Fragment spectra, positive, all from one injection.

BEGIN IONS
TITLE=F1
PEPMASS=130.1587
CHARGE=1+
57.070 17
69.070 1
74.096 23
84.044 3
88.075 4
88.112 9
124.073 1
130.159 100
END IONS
The ion is C8H20N+. Likely class: Organonitrogen compounds. tR 1576 s.
Fragment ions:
57.070 = C4H9+
74.096 = C4H12N+
88.112 = C5H14N+
130.159 = C8H20N+ precursor

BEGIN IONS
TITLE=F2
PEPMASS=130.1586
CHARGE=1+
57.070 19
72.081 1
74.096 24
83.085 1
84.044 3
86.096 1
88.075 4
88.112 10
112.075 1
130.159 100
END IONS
The ion is C8H20N+. Likely class: Organonitrogen compounds. May be an in-source fragment. tR 1747 s.
Fragment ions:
57.070 = C4H9+
74.096 = C4H12N+
88.112 = C5H14N+
130.159 = C8H20N+ precursor

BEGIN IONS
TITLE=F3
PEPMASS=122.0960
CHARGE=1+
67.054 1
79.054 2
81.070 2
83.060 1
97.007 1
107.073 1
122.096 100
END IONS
The ion is C8H12N+. Likely class: Pyridines and derivatives. tR 1866 s.
Fragment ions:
67.054 = C5H7+
79.054 = C6H7+
81.070 = C6H9+
107.073 = C7H9N+•
122.096 = C8H12N+ precursor

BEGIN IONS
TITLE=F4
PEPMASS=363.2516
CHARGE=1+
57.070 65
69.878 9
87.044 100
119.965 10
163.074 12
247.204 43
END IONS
The ion is C22H35O4+. tR 1880 s.
Fragment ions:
57.070 = C4H9+
87.044 = C4H7O2+
163.074 = C10H11O2+
247.204 = C17H27O+

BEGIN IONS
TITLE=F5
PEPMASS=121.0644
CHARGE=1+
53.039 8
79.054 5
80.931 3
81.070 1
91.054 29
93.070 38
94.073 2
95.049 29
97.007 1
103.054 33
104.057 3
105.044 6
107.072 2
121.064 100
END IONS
The ion is C8H9O+. Likely class: Benzene and substituted derivatives. tR 1886 s.
Fragment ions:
53.039 = C4H5+
79.054 = C6H7+
91.054 = C7H7+
93.070 = C7H9+
95.049 = C6H7O+
103.054 = C8H7+
121.064 = C8H9O+ precursor

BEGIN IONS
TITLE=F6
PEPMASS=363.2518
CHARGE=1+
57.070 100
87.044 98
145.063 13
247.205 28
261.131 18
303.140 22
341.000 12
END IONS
The ion is C22H35O4+. tR 1911 s.
Fragment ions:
57.070 = C4H9+
87.044 = C4H7O2+
145.063 = C10H9O+
247.205 = C17H27O+

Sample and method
Organism: Staphylococcus aureus
Mass spectrometer: Q Exactive Plus
Strain: SA113
Material: purified lipoprotein Lpl1 tryptic digest
Extract: trypsin digest in MeOH/H2O 1:1
Dataset: Staphylococcus aureus lipopeptides
Tags: Staphylococcus aureus, lipopeptides, septic arthritis
